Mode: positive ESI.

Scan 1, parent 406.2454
149.1325; 100 "C11H17+"
329.1957; 46 "C17H29O6+"
150.1367; 22
107.0870; 18
330.1991; 18
189.1686; 12
167.1436; 11 "C11H19O+"
121.1014; 11 "C9H13+"
93.0692; 10 "C7H9+"
269.1721; 10
109.1101; 8
270.1794; 7
289.1807; 6 "C18H25O3+"
189.0909; 6 "C12H13O2+"
Result: Ion C19H36NO8+, likely [M+NH4]+ of C19H32O8; structure open. Likely class: Carboxylic acids and derivatives. Observed at 5.2 min.

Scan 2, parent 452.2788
311.2562; 100 "C19H35O3+"
312.2630; 37
452.2755; 33 "C21H43NO7P+ precursor"
450.3339; 18
434.2720; 18
427.1403; 14
392.2313; 10
421.1342; 9
171.1377; 9 "C10H19O2+"
435.2843; 8
195.1386; 8 "C12H19O2+"
272.2065; 7
280.2647; 7
405.1570; 7
Result: Fragments are those of a lysophosphatidylethanolamine. Mass fits LPE 16:1, C21H42NO7P, as [M+H]+. Observed at 5.4 min.

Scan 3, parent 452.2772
311.2594; 100 "C19H35O3+"
452.2792; 58 "C21H43NO7P+ precursor"
434.2656; 32 "C21H41NO6P+"
312.2635; 27
216.0659; 10
435.2692; 9
450.3469; 9
135.1132; 8
123.1168; 6 "C9H15+"
423.1391; 6
434.2229; 6
404.1311; 5
441.2084; 5
391.2221; 5 "C19H36O6P+"
Result: Fragments are those of a lysophosphatidylethanolamine. Mass fits LPE 16:1, C21H42NO7P, as [M+H]+. Observed at 5.5 min.

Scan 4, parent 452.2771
452.2807; 100 "C21H43NO7P+ precursor"
311.2578; 87 "C19H35O3+"
434.2650; 47 "C21H41NO6P+"
280.2640; 33 "C18H34NO+"
387.1564; 23
105.0692; 21 "C8H9+"
216.0629; 17 "C5H15NO6P+"
391.2100; 17
312.2530; 15 "C18H34NO3+"
155.0134; 15
445.1375; 13
155.0716; 12
423.1640; 12
135.0460; 12
Result: Lipid: LPE 16:1 (C21H42NO7P, [M+H]+). Observed at 5.5 min.

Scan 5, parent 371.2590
121.0653; 100 "C8H9O+"
371.2603; 27 "C24H35O3+ precursor"
335.2368; 22 "C24H31O+"
353.2495; 20
147.0795; 14 "C10H11O+"
219.1747; 8 "C15H23O+"
237.1833; 8 "C15H25O2+"
354.2524; 7
122.0671; 6
336.2427; 5
181.1252; 5
249.1895; 4
173.0950; 4 "C12H13O+"
Result: Ion formula C24H35O3+; adduct and structure open. Likely class: Steroids and steroid derivatives. Observed at 5.7 min.

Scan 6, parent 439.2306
439.2292; 100 "C21H36NaO8+ precursor"
379.2083; 21 "C19H32NaO6+"
319.1891; 12
437.2537; 8
135.1190; 6
121.1004; 6 "C9H13+"
380.2122; 6
320.1925; 6
177.1664; 4
377.2288; 3 "C20H34NaO5+"
437.2171; 3
178.1656; 3
133.0861; 3 "C6H13O3+"
107.0833; 2
Result: Ion C21H36NaO8+, likely [M+Na]+ of C21H36O8; structure open. Likely class: Carboxylic acids and derivatives. Observed at 5.7 min.

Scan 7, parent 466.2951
325.2730; 100 "C20H37O3+"
466.2923; 37 "C22H45NO7P+ precursor"
155.0103; 21 "C3H8O5P+"
313.2793; 14
326.2778; 13
294.2866; 9
459.1663; 9
385.2989; 8
449.2814; 7
448.2782; 6
283.2179; 6
405.2347; 5
218.1080; 5
397.1260; 5
Result: Level 3: LPE 17:1 | C22H44NO7P | [M+H]+. Observed at 5.7 min.

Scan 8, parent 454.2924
313.2751; 100
314.2796; 26
282.2792; 5 "C18H36NO+"
452.2671; 4
89.0593; 4 "C4H9O2+"
Result: lysophosphatidylethanolamine; LPE 16:0; C21H44NO7P; [M+H]+. The spectrum gives chain length, not branching or attachment site. Observed at 5.7 min.

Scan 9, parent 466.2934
325.2738; 100 "C20H37O3+"
466.2915; 47 "C22H45NO7P+ precursor"
326.2776; 15
448.2806; 13 "C22H43NO6P+"
313.2755; 9
294.2828; 7
177.1117; 5 "C8H17O4+"
142.0240; 4
221.1441; 4
198.0564; 4
Result: Level 3: LPE 17:1 | C22H44NO7P | [M+H]+. Observed at 5.7 min.

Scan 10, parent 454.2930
313.2749; 100 "C19H37O3+"
454.2942; 61 "C21H45NO7P+ precursor"
314.2795; 26
436.2869; 24
451.2364; 13
393.2399; 10 "C19H38O6P+"
282.2766; 9
216.0638; 6
452.2291; 5
437.3453; 5
435.3232; 4
283.2775; 4
95.0856; 4 "C7H11+"
Result: Level 3: LPE 16:0 | C21H44NO7P | [M+H]+. Observed at 5.8 min.

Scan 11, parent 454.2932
313.2742; 100 "C19H37O3+"
454.2925; 50 "C21H45NO7P+ precursor"
314.2770; 19
436.2816; 19 "C21H43NO6P+"
282.2793; 9 "C18H36NO+"
393.2398; 9 "C19H38O6P+"
437.2876; 5
216.0640; 5
Result: [M+H]+ of LPE 16:0, C21H44NO7P (rule-based lipid annotation). The spectrum gives chain length, not branching or attachment site. Observed at 5.8 min.

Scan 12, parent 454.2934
313.2742; 100 "C19H37O3+"
454.2934; 52 "C21H45NO7P+ precursor"
314.2773; 20
436.2825; 19 "C21H43NO6P+"
282.2794; 11 "C18H36NO+"
393.2410; 8 "C19H38O6P+"
216.0628; 6 "C5H15NO6P+"
437.2893; 5
Result: Level 3: LPE 16:0 | C21H44NO7P | [M+H]+. The spectrum gives chain length, not branching or attachment site. Observed at 5.8 min.

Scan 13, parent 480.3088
339.2901; 100 "C21H39O3+"
480.3113; 69 "C23H47NO7P+ precursor"
462.3027; 27
340.2933; 23
308.2922; 10
419.2547; 9 "C21H40O6P+"
463.3079; 8
142.0285; 7
216.0624; 7 "C5H15NO6P+"
Result: Lipid: LPE 18:1 (C23H46NO7P, [M+H]+). The chain is known only by its carbons and double bonds. Observed at 5.9 min.

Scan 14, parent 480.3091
339.2897; 100 "C21H39O3+"
480.3087; 76 "C23H47NO7P+ precursor"
462.2999; 26
340.2921; 20
308.2943; 9 "C20H38NO+"
419.2560; 8 "C21H40O6P+"
463.3029; 6
216.0630; 4 "C5H15NO6P+"
Result: Fragments are those of a lysophosphatidylethanolamine. Mass fits LPE 18:1, C23H46NO7P, as [M+H]+. Observed at 5.9 min.

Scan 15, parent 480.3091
339.2902; 100 "C21H39O3+"
480.3087; 84 "C23H47NO7P+ precursor"
462.2975; 22 "C23H45NO6P+"
340.2942; 19
308.2953; 13 "C20H38NO+"
419.2563; 12 "C21H40O6P+"
463.3016; 8
216.0627; 5 "C5H15NO6P+"
Result: LPE 18:1, C23H46NO7P, [M+H]+; lysophosphatidylethanolamine by its class-specific fragments. Observed at 6.0 min.

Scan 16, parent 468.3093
327.2907; 100 "C20H39O3+"
468.3105; 38 "C22H47NO7P+ precursor"
450.2999; 25
328.2947; 18
407.2483; 9
199.1719; 8
216.0645; 8
451.3120; 6
296.2957; 5 "C19H38NO+"
465.2536; 4
Result: Level 3: LPE 17:0 | C22H46NO7P | [M+H]+. Observed at 6.1 min.

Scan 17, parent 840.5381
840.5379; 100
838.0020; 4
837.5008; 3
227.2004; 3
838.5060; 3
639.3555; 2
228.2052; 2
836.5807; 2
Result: Unassigned. Observed at 6.2 min.

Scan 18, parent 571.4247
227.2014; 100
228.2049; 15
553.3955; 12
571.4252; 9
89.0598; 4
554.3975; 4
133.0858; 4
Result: Unknown. Observed at 6.3 min.

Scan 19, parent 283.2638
265.2528; 100 "C18H33O+"
247.2426; 91 "C18H31+"
135.1172; 43 "C10H15+"
97.1012; 37 "C7H13+"
83.0859; 35 "C6H11+"
85.1013; 34 "C6H13+"
153.1281; 34 "C10H17O+"
139.1123; 33 "C9H15O+"
125.0959; 33 "C8H13O+"
121.1016; 32 "C9H13+"
167.1440; 31
149.1321; 26 "C11H17+"
163.1483; 26
283.2646; 25 "C18H35O2+ precursor"
Result: Ion formula C18H35O2+; adduct and structure open. Observed at 6.4 min.

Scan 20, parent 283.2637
265.2531; 100 "C18H33O+"
247.2423; 90 "C18H31+"
83.0858; 36 "C6H11+"
149.1329; 35 "C11H17+"
85.1010; 34 "C6H13+"
135.1171; 34 "C10H15+"
97.1014; 33 "C7H13+"
139.1124; 31 "C9H15O+"
125.0963; 30 "C8H13O+"
153.1275; 29 "C10H17O+"
121.1016; 29 "C9H13+"
95.0855; 26 "C7H11+"
163.1487; 26
181.1585; 25 "C12H21O+"
Result: Ion formula C18H35O2+; adduct and structure open. Observed at 6.4 min.

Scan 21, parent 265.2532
265.2539; 100 "C18H33O+ precursor"
247.2428; 38 "C18H31+"
135.1171; 18 "C10H15+"
81.0701; 13 "C6H9+"
83.0850; 13 "C6H11+"
95.0859; 10 "C7H11+"
109.1014; 10 "C8H13+"
121.1011; 10 "C9H13+"
97.1016; 9 "C7H13+"
248.2439; 8
163.1489; 7
123.1173; 7 "C9H15+"
93.0689; 6 "C7H9+"
149.1326; 6 "C11H17+"
Result: Ion formula C18H33O+; adduct and structure open. Likely class: Fatty Acyls. Observed at 6.5 min.

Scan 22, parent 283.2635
265.2529; 100 "C18H33O+"
247.2424; 86 "C18H31+"
135.1171; 30 "C10H15+"
83.0856; 29 "C6H11+"
85.1010; 28 "C6H13+"
121.1008; 28 "C9H13+"
139.1119; 26 "C9H15O+"
149.1326; 26 "C11H17+"
167.1429; 25 "C11H19O+"
163.1488; 23
153.1278; 23 "C10H17O+"
97.1011; 23 "C7H13+"
125.0964; 22 "C8H13O+"
181.1589; 21 "C12H21O+"
Result: Ion formula C18H35O2+; adduct and structure open. Observed at 6.5 min.

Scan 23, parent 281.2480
141.1276; 100 "C9H17O+"
81.0704; 37 "C6H9+"
281.2488; 32 "C18H33O2+ precursor"
97.1010; 28 "C7H13+"
123.1170; 27 "C9H15+"
245.2243; 27
253.2525; 22 "C17H33O+"
263.2382; 22
95.0852; 20 "C7H11+"
109.1000; 20 "C8H13+"
142.1297; 12
147.1151; 12
169.1582; 11 "C11H21O+"
83.0857; 11 "C6H11+"
Result: Ion formula C18H33O2+; adduct and structure open. Observed at 6.6 min.

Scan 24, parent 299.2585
299.2590; 100 "C18H35O3+ precursor"
141.1278; 33 "C9H17O+"
281.2469; 28 "C18H33O2+"
263.2370; 20 "C18H31O+"
253.2523; 20 "C17H33O+"
97.1009; 15 "C7H13+"
123.1171; 13 "C9H15+"
245.2280; 12
81.0697; 12 "C6H9+"
83.0857; 12 "C6H11+"
111.1168; 10 "C8H15+"
95.0855; 7 "C7H11+"
282.2518; 6
193.1577; 6
Result: Ion formula C18H35O3+; adduct and structure open. Likely class: Fatty Acyls. Observed at 6.6 min.

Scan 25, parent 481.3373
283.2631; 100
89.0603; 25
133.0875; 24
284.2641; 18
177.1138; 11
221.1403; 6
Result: Not annotated. Observed at 7.3 min.

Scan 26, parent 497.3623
437.3424; 100 "C30H45O2+"
497.3647; 69 "C32H49O4+ precursor"
187.1493; 45
109.1020; 38 "C8H13+"
217.1946; 37 "C16H25+"
205.1967; 37
233.1541; 34 "C15H21O2+"
121.1014; 31 "C9H13+"
438.3483; 27
191.1778; 26
203.1787; 24 "C15H23+"
119.0850; 22 "C9H11+"
147.1171; 20 "C11H15+"
159.1199; 19
Result: Ion formula C32H49O4+; adduct and structure open. Likely class: Prenol lipids. Observed at 7.4 min.

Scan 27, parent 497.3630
497.3640; 100 "C32H49O4+ precursor"
437.3420; 100 "C30H45O2+"
187.1478; 99 "C14H19+"
217.1959; 63 "C16H25+"
401.2747; 44
95.0858; 40 "C7H11+"
123.1159; 40 "C9H15+"
233.1528; 38 "C15H21O2+"
109.1001; 38 "C8H13+"
341.2474; 35 "C23H33O2+"
121.1010; 34 "C9H13+"
205.1943; 31 "C15H25+"
135.1194; 30
159.1180; 29
Result: Ion formula C32H49O4+; adduct and structure open. Likely class: Prenol lipids. Observed at 7.4 min.

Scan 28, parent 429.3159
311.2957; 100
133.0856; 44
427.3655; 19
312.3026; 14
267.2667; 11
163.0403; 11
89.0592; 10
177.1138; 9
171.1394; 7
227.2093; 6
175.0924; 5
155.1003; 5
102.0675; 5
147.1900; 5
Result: Unknown. Observed at 8.0 min.

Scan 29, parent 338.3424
338.3420; 100 "C22H44NO+ precursor"
321.3155; 14 "C22H41O+"
303.3039; 9 "C22H39+"
83.0853; 5 "C6H11+"
111.1180; 5
121.1027; 4
322.3219; 4
135.1172; 3 "C10H15+"
100.0769; 3
97.1029; 3
109.1017; 3 "C8H13+"
81.0710; 3
114.0905; 3 "C6H12NO+"
128.1066; 3 "C7H14NO+"
Result: Ion C22H44NO+, likely [M+H]+ of C22H43NO; structure open. Likely class: Fatty Acyls. Observed at 8.4 min.

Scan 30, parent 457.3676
439.3565; 100 "C30H47O2+"
440.3623; 27
235.1664; 20
191.1764; 12
135.1173; 12 "C10H15+"
133.1040; 11
149.1344; 9
205.1883; 9
121.0993; 8
369.2858; 8
243.2072; 8
217.1960; 7
449.3528; 6
222.1535; 6
Result: Ion formula C30H49O3+; adduct and structure open. Observed at 8.5 min.
Candidates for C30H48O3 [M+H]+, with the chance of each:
  10% Bryonolic acid, CC1(C(=O)O)CCC2(C)CCC3(C)C4=C(CCC3(C)C2C1)C1(C)CCC(O)C(C)(C)C1CC4
  7% Ganoderique acid Z, CC(=CCCC(C)C1CCC2(C)C3=C(CCC12C)C1(C)CCC(O)C(C)(C)C1CC3)C(=O)O
  7% Masticadienolic acid, CC(=CCCC(C)C1CCC2(C)C3=CCC4C(C)(C)C(O)CCC4(C)C3CCC12C)C(=O)O
  76% none of these

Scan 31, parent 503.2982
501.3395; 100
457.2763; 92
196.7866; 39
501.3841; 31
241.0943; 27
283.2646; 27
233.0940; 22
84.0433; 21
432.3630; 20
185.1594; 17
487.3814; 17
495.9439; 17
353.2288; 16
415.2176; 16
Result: Not annotated. Observed at 9.4 min.

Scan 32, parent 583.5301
283.2640; 100 "C18H35O2+"
265.2543; 44
284.2655; 24
266.2545; 15
247.2413; 13 "C18H31+"
547.5071; 9 "C36H67O3+"
529.4955; 5 "C36H65O2+"
171.1358; 5
299.2589; 5 "C18H35O3+"
135.1157; 4 "C10H15+"
Result: Ion C36H71O5+, likely [M+H]+ of C36H70O5; structure open. Likely class: Fatty Acyls. Observed at 9.5 min.
Candidates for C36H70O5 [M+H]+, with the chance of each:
  13% 12-(12-hydroxyoctadecanoyloxy)octadecanoic acid, CCCCCCC(O)CCCCCCCCCCC(=O)OC(CCCCCC)CCCCCCCCCCC(=O)O
  6% 12-(7-hydroxyoctadecanoyloxy)octadecanoic acid, CCCCCCCCCCCC(O)CCCCCC(=O)OC(CCCCCC)CCCCCCCCCCC(=O)O
  81% none of these

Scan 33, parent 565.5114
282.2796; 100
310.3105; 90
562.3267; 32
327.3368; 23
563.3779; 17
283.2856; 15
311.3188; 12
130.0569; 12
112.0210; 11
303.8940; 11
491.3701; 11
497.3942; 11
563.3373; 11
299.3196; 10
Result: Not annotated. Observed at 9.6 min.

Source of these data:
Species: Homo sapiens
Mass spectrometer: maXis impact HD
Method: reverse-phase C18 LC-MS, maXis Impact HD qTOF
Extract: 90% ethanol-water
Material: stool (fecal swab)
Title: American Gut Phase 1 - Metabolomics
Tags: human, stool, fecal, metabolome
Repository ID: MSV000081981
